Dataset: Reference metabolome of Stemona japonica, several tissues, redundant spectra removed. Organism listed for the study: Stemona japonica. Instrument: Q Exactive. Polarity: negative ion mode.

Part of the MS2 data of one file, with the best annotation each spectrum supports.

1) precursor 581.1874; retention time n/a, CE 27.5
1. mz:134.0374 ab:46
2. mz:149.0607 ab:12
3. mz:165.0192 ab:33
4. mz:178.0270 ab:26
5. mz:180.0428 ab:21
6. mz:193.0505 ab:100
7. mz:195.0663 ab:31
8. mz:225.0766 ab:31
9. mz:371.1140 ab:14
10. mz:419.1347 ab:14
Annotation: Likely formula C27H34O14 ([M-H]-, ion C27H33O14-).
Peaks:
134.0374 C8H6O2-•
149.0607 C9H9O2-
165.0192 C8H5O4-
178.0270 C9H6O4-•
180.0428 C9H8O4-•
193.0505 C10H9O4-
195.0663 C10H11O4-
225.0766 C11H13O5-
371.1140 C20H19O7-
419.1347 C21H23O9-

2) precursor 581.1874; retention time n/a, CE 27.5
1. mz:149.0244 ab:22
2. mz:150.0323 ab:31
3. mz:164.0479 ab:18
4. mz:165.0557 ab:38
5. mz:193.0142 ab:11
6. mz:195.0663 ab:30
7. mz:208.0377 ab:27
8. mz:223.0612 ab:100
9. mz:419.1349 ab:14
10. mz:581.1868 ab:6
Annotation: Likely formula C27H34O14 ([M-H]-, ion C27H33O14-).
Peaks:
149.0244 C8H5O3-
150.0323 C8H6O3-•
164.0479 C9H8O3-•
165.0557 C9H9O3-
193.0142 C9H5O5-
195.0663 C10H11O4-
208.0377 C10H8O5-•
223.0612 C11H11O5-
419.1349 C21H23O9-
581.1868 C27H33O14- precursor

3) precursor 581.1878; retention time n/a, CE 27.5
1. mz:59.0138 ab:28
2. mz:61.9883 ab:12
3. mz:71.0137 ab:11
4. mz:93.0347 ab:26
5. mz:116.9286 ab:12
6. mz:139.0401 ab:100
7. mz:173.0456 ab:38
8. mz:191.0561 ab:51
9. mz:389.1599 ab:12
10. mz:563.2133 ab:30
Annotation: Best ion formula, uncertain: C27H33O14-.
Peaks:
59.0138 C2H3O2-
71.0137 C3H3O2-
93.0347 C6H5O-
139.0401 C7H7O3-
173.0456 C7H9O5-
191.0561 C7H11O6-
389.1599 C21H25O7-

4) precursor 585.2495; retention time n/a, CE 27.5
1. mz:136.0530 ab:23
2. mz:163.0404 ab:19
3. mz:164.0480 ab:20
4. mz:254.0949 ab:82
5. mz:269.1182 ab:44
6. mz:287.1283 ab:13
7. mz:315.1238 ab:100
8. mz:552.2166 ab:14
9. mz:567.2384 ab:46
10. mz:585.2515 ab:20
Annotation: Best ion formula, uncertain: C35H37O8-.
Peaks:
136.0530 C8H8O2-•
163.0404 C9H7O3-
164.0480 C9H8O3-•
254.0949 C16H14O3-•
269.1182 C17H17O3-
287.1283 C17H19O4-
315.1238 C18H19O5-
552.2166 C34H32O7-•
567.2384 C35H35O7- (loss of H2O)
585.2515 C35H37O8- precursor

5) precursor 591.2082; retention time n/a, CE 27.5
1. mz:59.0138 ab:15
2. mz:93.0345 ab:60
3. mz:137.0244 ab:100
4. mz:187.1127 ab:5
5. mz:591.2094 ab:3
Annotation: Likely formula C29H36O13 ([M-H]-, ion C29H35O13-).
Peaks:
59.0138 C2H3O2-
93.0345 C6H5O-
137.0244 C7H5O3-
187.1127 C13H15O-
591.2094 C29H35O13- precursor

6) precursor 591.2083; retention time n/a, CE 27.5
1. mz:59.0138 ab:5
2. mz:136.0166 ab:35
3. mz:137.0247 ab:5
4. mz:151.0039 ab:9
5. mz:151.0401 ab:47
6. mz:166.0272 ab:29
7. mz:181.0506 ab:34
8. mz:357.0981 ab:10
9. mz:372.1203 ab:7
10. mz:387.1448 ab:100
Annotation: Likely formula C29H36O13 ([M-H]-, ion C29H35O13-). Class: Lignan glycosides.
Peaks:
59.0138 C2H3O2-
136.0166 C7H4O3-•
137.0247 C7H5O3-
151.0401 C8H7O3-
166.0272 C8H6O4-•
181.0506 C9H9O4-
357.0981 C19H17O7-
387.1448 C21H23O7-

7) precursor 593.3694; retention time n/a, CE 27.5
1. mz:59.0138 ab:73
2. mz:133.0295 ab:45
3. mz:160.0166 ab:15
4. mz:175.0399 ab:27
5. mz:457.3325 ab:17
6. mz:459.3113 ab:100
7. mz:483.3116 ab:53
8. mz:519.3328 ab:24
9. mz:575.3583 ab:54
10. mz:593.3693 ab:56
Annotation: The ion is C33H53O9-.
Peaks:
59.0138 C2H3O2-
133.0295 C8H5O2-
175.0399 C10H7O3-
457.3325 C29H45O4-
459.3113 C28H43O5-
483.3116 C30H43O5-
519.3328 C30H47O7- (loss of C3H6O2)
575.3583 C33H51O8- (loss of H2O)
593.3693 C33H53O9- precursor

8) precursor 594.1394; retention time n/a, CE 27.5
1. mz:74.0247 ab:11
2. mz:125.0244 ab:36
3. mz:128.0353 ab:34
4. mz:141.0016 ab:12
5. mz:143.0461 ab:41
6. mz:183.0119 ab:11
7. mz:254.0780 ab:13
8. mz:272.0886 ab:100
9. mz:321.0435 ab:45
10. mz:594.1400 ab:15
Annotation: The ion is C25H28N3O12S-. Class: Carboxylic acids and derivatives.
Peaks:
74.0247 C2H4NO2-
125.0244 C6H5O3-
128.0353 C5H6NO3-
141.0016 C6H5O2S-
143.0461 C5H7N2O3-
183.0119 C8H7O3S-
254.0780 C10H12N3O5-
272.0886 C10H14N3O6-
321.0435 C15H13O6S-
594.1400 C25H28N3O12S- precursor

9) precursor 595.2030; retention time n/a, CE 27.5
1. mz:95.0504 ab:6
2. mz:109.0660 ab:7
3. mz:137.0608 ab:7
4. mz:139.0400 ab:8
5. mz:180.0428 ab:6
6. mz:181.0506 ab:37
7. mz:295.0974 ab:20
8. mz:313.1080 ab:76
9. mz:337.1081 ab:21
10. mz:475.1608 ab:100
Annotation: Likely formula C28H36O14 ([M-H]-, ion C28H35O14-).
Peaks:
95.0504 C6H7O-
109.0660 C7H9O-
137.0608 C8H9O2-
139.0400 C7H7O3-
181.0506 C9H9O4-
295.0974 C18H15O4-
313.1080 C18H17O5-
337.1081 C20H17O5-
475.1608 C24H27O10-

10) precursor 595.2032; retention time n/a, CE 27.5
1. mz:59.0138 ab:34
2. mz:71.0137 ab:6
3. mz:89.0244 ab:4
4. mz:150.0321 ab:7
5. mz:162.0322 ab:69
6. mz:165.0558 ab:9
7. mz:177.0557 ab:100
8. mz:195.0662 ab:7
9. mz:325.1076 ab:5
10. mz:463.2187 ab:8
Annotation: Likely formula C26H32O12 ([M+CH3COO]-, ion C28H35O14-).
Candidates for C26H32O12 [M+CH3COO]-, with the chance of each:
COc1cc(C=CC=O)ccc1OC(CO)C(O)c1ccc(OC2OC(CO)C(O)C(O)C2O)c(OC)c1 (in silico) (0.13)
not listed (0.87)
Peaks:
59.0138 C2H3O2-
71.0137 C3H3O2-
162.0322 C9H6O3-•
165.0558 C9H9O3-
177.0557 C10H9O3-
195.0662 C10H11O4-
325.1076 C19H17O5-

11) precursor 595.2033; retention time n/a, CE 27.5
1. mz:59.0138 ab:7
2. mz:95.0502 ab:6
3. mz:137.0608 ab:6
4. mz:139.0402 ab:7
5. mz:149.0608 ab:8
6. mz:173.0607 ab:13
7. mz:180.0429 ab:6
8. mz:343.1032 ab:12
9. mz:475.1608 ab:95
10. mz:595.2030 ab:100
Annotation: Likely formula C28H36O14 ([M-H]-, ion C28H35O14-).
Peaks:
59.0138 C2H3O2-
95.0502 C6H7O-
137.0608 C8H9O2-
139.0402 C7H7O3-
149.0608 C9H9O2-
173.0607 C11H9O2-
343.1032 C15H19O9-
475.1608 C24H27O10-
595.2030 C28H35O14- precursor

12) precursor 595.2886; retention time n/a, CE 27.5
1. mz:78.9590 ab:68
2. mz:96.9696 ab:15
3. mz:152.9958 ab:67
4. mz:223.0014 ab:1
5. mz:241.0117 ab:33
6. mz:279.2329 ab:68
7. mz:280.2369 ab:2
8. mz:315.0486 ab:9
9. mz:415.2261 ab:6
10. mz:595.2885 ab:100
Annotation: Level 3: LPI 18:2 | C27H49O12P | [M-H]-. The chain is known only by its carbons and double bonds.
Peaks:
78.9590 O3P-
96.9696 H2O4P-
152.9958 C3H6O5P-
241.0117 C6H10O8P-
279.2329 C18H31O2-
315.0486 C9H16O10P-
415.2261 C21H36O6P-
595.2885 C27H48O12P- precursor

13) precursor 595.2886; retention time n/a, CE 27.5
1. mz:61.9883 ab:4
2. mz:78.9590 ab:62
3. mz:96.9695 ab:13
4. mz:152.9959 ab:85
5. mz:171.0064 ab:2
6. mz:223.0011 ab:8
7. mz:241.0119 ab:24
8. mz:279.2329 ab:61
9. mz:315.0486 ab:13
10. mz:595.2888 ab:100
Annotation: Fragments are those of a lysophosphatidylinositol. Mass fits LPI 18:2, C27H49O12P, as [M-H]-. Double-bond position and branching are not determined.
Peaks:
78.9590 O3P-
96.9695 H2O4P-
152.9959 C3H6O5P-
223.0011 C6H8O7P-
241.0119 C6H10O8P-
279.2329 C18H31O2-
315.0486 C9H16O10P-
595.2888 C27H48O12P- precursor

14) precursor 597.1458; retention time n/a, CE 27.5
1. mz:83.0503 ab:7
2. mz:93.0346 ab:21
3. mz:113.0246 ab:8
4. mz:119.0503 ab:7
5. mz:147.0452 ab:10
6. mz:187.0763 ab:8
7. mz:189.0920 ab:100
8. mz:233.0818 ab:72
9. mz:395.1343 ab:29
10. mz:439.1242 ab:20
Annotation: Likely formula C26H30O16 ([M-H]-, ion C26H29O16-).
Peaks:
83.0503 C5H7O-
93.0346 C6H5O-
113.0246 C5H5O3-
119.0503 C8H7O-
147.0452 C9H7O2-
187.0763 C12H11O2-
189.0920 C12H13O2-
233.0818 C13H13O4-
395.1343 C19H23O9-
439.1242 C20H23O11-

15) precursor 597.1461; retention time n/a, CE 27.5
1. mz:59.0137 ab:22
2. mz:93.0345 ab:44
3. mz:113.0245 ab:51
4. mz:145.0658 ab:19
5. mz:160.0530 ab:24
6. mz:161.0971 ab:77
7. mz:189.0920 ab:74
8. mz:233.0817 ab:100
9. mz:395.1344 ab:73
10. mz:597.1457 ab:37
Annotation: Likely formula C26H30O16 ([M-H]-, ion C26H29O16-).
Peaks:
59.0137 C2H3O2-
93.0345 C6H5O-
113.0245 C5H5O3-
145.0658 C10H9O-
160.0530 C10H8O2-•
161.0971 C11H13O-
189.0920 C12H13O2-
233.0817 C13H13O4-
395.1344 C19H23O9-
597.1457 C26H29O16- precursor

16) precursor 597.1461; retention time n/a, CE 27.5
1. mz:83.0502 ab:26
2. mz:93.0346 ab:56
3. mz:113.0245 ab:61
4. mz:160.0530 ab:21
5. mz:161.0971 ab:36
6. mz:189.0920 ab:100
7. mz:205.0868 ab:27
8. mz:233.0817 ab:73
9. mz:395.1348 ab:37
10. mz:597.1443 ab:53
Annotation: Likely formula C26H30O16 ([M-H]-, ion C26H29O16-).
Peaks:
83.0502 C5H7O-
93.0346 C6H5O-
113.0245 C5H5O3-
160.0530 C10H8O2-•
161.0971 C11H13O-
189.0920 C12H13O2-
205.0868 C12H13O3-
233.0817 C13H13O4-
395.1348 C19H23O9-
597.1443 C26H29O16- precursor

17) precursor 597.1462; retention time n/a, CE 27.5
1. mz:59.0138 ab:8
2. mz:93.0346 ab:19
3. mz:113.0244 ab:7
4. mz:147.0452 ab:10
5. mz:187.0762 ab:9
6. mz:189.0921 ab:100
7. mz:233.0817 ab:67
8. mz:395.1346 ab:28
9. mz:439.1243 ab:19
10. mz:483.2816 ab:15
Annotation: Likely formula C26H30O16 ([M-H]-, ion C26H29O16-).
Peaks:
59.0138 C2H3O2-
93.0346 C6H5O-
113.0244 C5H5O3-
147.0452 C9H7O2-
187.0762 C12H11O2-
189.0921 C12H13O2-
233.0817 C13H13O4-
395.1346 C19H23O9-
439.1243 C20H23O11-

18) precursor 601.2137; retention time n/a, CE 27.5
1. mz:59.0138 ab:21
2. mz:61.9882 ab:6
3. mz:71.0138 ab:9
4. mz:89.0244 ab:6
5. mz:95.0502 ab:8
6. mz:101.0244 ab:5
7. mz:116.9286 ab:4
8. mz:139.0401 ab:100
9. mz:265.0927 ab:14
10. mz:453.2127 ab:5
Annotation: The ion is best explained as C27H37O15-.
Peaks:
59.0138 C2H3O2-
71.0138 C3H3O2-
89.0244 C3H5O3-
95.0502 C6H7O-
101.0244 C4H5O3-
139.0401 C7H7O3-
265.0927 C10H17O8-
453.2127 C23H33O9-

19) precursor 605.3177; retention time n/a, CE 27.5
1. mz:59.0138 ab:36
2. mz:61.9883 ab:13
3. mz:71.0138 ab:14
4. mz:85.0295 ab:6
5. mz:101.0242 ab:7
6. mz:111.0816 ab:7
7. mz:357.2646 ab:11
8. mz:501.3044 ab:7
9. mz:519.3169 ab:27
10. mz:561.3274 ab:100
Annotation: The ion is C29H49O13-.
Peaks:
59.0138 C2H3O2-
71.0138 C3H3O2-
85.0295 C4H5O2-
101.0242 C4H5O3-
111.0816 C7H11O-
357.2646 C20H37O5-
519.3169 C26H47O10- (loss of C3H2O3)
561.3274 C28H49O11- (loss of CO2)

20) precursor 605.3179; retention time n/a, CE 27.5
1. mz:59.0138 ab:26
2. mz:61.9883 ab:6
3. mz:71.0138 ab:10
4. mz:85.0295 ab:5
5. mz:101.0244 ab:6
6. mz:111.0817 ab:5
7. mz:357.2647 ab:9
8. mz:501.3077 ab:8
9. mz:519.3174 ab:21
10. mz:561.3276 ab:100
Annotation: The ion is C29H49O13-.
Peaks:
59.0138 C2H3O2-
71.0138 C3H3O2-
85.0295 C4H5O2-
101.0244 C4H5O3-
111.0817 C7H11O-
357.2647 C20H37O5-
501.3077 C26H45O9-
519.3174 C26H47O10- (loss of C3H2O3)
561.3276 C28H49O11- (loss of CO2)

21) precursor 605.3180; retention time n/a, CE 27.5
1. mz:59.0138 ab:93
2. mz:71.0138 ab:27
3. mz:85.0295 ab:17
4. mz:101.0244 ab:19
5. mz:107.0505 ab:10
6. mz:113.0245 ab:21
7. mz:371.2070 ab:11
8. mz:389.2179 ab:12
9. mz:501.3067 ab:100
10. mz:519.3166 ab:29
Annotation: The ion is C29H49O13-.
Peaks:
59.0138 C2H3O2-
71.0138 C3H3O2-
85.0295 C4H5O2-
101.0244 C4H5O3-
107.0505 C7H7O-
113.0245 C5H5O3-
371.2070 C19H31O7-
389.2179 C19H33O8-
501.3067 C26H45O9-
519.3166 C26H47O10- (loss of C3H2O3)

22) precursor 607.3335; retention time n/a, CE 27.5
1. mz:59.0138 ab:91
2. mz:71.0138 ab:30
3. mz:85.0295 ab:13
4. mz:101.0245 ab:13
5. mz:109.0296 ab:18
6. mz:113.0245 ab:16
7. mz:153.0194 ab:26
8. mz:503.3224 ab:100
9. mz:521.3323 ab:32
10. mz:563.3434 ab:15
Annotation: Likely formula C29H52O13 ([M-H]-, ion C29H51O13-).
Peaks:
59.0138 C2H3O2-
71.0138 C3H3O2-
85.0295 C4H5O2-
101.0245 C4H5O3-
109.0296 C6H5O2-
113.0245 C5H5O3-
153.0194 C7H5O4-
503.3224 C26H47O9-
521.3323 C26H49O10- (loss of C3H2O3)
563.3434 C28H51O11- (loss of CO2)

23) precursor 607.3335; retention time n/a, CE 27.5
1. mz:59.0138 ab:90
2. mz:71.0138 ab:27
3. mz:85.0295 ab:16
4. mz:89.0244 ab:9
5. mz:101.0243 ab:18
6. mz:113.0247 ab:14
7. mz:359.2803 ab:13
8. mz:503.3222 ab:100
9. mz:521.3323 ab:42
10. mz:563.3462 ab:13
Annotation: The ion is C29H51O13-.
Peaks:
59.0138 C2H3O2-
71.0138 C3H3O2-
85.0295 C4H5O2-
89.0244 C3H5O3-
101.0243 C4H5O3-
113.0247 C5H5O3-
359.2803 C20H39O5-
503.3222 C26H47O9-
521.3323 C26H49O10- (loss of C3H2O3)

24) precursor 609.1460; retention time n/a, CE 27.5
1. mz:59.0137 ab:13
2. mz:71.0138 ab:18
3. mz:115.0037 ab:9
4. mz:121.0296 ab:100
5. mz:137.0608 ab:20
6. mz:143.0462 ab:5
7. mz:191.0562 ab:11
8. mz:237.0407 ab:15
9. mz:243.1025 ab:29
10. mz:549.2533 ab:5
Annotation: The ion is C27H29O16-.
Peaks:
59.0137 C2H3O2-
71.0138 C3H3O2-
115.0037 C4H3O4-
121.0296 C7H5O2-
137.0608 C8H9O2-
191.0562 C7H11O6-
237.0407 C11H9O6-
243.1025 C15H15O3-

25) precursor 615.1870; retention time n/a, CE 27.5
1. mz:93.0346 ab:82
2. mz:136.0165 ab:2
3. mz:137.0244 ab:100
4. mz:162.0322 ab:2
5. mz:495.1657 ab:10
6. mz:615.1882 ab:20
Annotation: Likely formula C34H32O11 ([M-H]-, ion C34H31O11-).
Candidates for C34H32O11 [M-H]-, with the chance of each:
COc1cc(C(O)C(COC(=O)c2ccc(O)cc2)Oc2ccc(C=CCOC(=O)c3ccc(O)cc3)cc2OC)ccc1O (in silico) (0.04)
COc1cc(C2OC(c3ccc(OC(=O)c4ccc(O)cc4)c(OC)c3)C(CO)C2CO)ccc1OC(=O)c1ccc(O)cc1 (0.04)
COc1ccc(C(O)C(COC(=O)c2ccc(O)cc2)Oc2ccc(C=CCOC(=O)c3ccc(O)cc3)cc2OC)cc1O (in silico) (0.03)
not listed (0.89)
Peaks:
93.0346 C6H5O-
137.0244 C7H5O3-
495.1657 C27H27O9-
615.1882 C34H31O11- precursor

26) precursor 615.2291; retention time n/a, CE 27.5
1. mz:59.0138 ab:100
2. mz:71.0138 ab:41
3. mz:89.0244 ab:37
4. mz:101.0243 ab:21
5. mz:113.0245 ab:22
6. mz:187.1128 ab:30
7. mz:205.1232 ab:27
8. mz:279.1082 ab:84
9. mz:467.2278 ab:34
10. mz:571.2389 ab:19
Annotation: The ion is C28H39O15-.
Peaks:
59.0138 C2H3O2-
71.0138 C3H3O2-
89.0244 C3H5O3-
101.0243 C4H5O3-
113.0245 C5H5O3-
187.1128 C13H15O-
205.1232 C13H17O2-
279.1082 C11H19O8-
467.2278 C24H35O9-
571.2389 C27H39O13- (loss of CO2)

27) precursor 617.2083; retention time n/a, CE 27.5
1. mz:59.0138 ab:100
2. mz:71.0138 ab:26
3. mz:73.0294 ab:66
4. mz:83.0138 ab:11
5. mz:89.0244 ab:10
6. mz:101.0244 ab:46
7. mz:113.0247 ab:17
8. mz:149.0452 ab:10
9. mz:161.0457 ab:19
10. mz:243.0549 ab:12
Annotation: The ion is C27H37O16-.
Peaks:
59.0138 C2H3O2-
71.0138 C3H3O2-
73.0294 C3H5O2-
83.0138 C4H3O2-
89.0244 C3H5O3-
101.0244 C4H5O3-
113.0247 C5H5O3-
149.0452 C5H9O5-
161.0457 C6H9O5-

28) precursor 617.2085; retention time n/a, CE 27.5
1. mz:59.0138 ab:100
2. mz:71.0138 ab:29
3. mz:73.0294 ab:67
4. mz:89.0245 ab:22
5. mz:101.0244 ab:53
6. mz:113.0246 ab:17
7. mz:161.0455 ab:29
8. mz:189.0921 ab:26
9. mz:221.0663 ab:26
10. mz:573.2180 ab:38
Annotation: The ion is C27H37O16-.
Peaks:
59.0138 C2H3O2-
71.0138 C3H3O2-
73.0294 C3H5O2-
89.0245 C3H5O3-
101.0244 C4H5O3-
113.0246 C5H5O3-
161.0455 C6H9O5-
189.0921 C12H13O2-
221.0663 C8H13O7-
573.2180 C26H37O14- (loss of CO2)

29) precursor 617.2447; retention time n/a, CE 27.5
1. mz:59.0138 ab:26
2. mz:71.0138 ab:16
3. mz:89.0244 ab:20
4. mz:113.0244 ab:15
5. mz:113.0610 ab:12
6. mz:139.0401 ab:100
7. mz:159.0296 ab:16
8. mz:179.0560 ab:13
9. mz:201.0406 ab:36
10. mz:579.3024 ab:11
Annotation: The ion is C28H41O15-.
Peaks:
59.0138 C2H3O2-
71.0138 C3H3O2-
89.0244 C3H5O3-
113.0244 C5H5O3-
113.0610 C6H9O2-
139.0401 C7H7O3-
159.0296 C6H7O5-
179.0560 C6H11O6-
201.0406 C8H9O6-

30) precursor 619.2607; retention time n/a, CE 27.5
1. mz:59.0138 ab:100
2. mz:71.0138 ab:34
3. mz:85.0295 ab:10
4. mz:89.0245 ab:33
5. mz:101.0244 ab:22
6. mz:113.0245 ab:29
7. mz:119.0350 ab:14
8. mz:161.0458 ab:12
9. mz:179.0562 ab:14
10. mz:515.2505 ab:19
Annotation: The ion is C28H43O15-.
Peaks:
59.0138 C2H3O2-
71.0138 C3H3O2-
85.0295 C4H5O2-
89.0245 C3H5O3-
101.0244 C4H5O3-
113.0245 C5H5O3-
119.0350 C4H7O4-
161.0458 C6H9O5-
179.0562 C6H11O6-
515.2505 C25H39O11-

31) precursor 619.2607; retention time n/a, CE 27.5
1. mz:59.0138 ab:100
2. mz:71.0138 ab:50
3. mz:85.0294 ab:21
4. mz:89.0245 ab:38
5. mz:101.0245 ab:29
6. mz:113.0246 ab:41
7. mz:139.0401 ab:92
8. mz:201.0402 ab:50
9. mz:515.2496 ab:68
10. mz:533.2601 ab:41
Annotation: The ion is C28H43O15-.
Peaks:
59.0138 C2H3O2-
71.0138 C3H3O2-
85.0294 C4H5O2-
89.0245 C3H5O3-
101.0245 C4H5O3-
113.0246 C5H5O3-
139.0401 C7H7O3-
201.0402 C8H9O6-
515.2496 C25H39O11-
533.2601 C25H41O12- (loss of C3H2O3)

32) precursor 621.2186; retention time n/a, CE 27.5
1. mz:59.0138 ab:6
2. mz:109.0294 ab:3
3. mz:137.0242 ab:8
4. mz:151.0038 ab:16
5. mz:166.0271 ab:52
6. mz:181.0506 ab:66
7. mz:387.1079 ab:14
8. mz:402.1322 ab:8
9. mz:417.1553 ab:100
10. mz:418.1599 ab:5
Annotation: Likely formula C30H38O14 ([M-H]-, ion C30H37O14-). Class: Lignan glycosides.
Candidates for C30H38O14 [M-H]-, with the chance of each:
COc1cc(C2OCC3C(c4cc(OC)c(OC5OC(COC(C)=O)C(O)C(O)C5O)c(OC)c4)OCC23)cc(OC)c1O (0.26)
not listed (0.74)
Peaks:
59.0138 C2H3O2-
137.0242 C7H5O3-
166.0271 C8H6O4-•
181.0506 C9H9O4-
387.1079 C20H19O8-
417.1553 C22H25O8-

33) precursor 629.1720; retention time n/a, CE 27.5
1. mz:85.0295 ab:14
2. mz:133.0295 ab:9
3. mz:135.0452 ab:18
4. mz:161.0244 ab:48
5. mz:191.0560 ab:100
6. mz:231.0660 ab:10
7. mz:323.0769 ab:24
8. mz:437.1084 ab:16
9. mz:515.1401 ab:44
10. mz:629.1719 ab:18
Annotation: Likely formula C27H34O17 ([M-H]-, ion C27H33O17-).
Peaks:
85.0295 C4H5O2-
133.0295 C8H5O2-
135.0452 C8H7O2-
161.0244 C9H5O3-
191.0560 C7H11O6-
231.0660 C13H11O4-
323.0769 C15H15O8-
437.1084 C20H21O11-
515.1401 C22H27O14-
629.1719 C27H33O17- precursor

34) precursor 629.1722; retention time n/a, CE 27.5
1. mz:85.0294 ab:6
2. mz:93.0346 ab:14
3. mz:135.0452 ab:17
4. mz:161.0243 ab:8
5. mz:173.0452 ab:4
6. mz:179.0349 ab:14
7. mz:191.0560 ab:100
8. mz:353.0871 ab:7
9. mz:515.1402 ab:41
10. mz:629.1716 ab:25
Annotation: Likely formula C27H34O17 ([M-H]-, ion C27H33O17-).
Peaks:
85.0294 C4H5O2-
93.0346 C6H5O-
135.0452 C8H7O2-
161.0243 C9H5O3-
179.0349 C9H7O4-
191.0560 C7H11O6-
353.0871 C16H17O9-
515.1402 C22H27O14-
629.1716 C27H33O17- precursor

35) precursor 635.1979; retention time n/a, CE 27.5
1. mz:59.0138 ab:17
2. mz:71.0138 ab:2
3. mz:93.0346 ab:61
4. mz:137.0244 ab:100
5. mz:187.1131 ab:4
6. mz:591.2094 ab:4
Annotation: Likely formula C30H36O15 ([M-H]-, ion C30H35O15-).
Peaks:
59.0138 C2H3O2-
93.0346 C6H5O-
137.0244 C7H5O3-
591.2094 C29H35O13- (loss of CO2)

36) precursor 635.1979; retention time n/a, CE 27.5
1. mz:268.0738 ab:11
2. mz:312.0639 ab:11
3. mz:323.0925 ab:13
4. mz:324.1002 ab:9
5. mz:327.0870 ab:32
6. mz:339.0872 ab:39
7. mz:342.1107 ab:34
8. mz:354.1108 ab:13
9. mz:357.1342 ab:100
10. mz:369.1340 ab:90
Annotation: Likely formula C30H36O15 ([M-H]-, ion C30H35O15-).
Peaks:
268.0738 C16H12O4-•
312.0639 C17H12O6-•
323.0925 C19H15O5-
327.0870 C18H15O6-
339.0872 C19H15O6-
342.1107 C19H18O6-•
354.1108 C20H18O6-•
357.1342 C20H21O6-
369.1340 C21H21O6-

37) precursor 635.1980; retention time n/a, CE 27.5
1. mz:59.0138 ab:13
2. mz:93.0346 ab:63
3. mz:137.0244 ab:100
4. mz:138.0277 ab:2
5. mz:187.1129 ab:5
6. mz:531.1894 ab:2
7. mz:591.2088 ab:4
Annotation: Likely formula C30H36O15 ([M-H]-, ion C30H35O15-).
Peaks:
59.0138 C2H3O2-
93.0346 C6H5O-
137.0244 C7H5O3-
187.1129 C13H15O-
591.2088 C29H35O13- (loss of CO2)

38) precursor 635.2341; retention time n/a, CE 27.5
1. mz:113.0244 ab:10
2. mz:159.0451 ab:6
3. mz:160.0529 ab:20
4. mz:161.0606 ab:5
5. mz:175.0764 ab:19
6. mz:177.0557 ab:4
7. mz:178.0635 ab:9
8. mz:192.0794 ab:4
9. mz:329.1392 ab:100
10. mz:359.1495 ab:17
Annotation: The ion is C31H39O14-.
Peaks:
113.0244 C5H5O3-
159.0451 C10H7O2-
160.0529 C10H8O2-•
161.0606 C10H9O2-
175.0764 C11H11O2-
177.0557 C10H9O3-
329.1392 C19H21O5-
359.1495 C20H23O6-
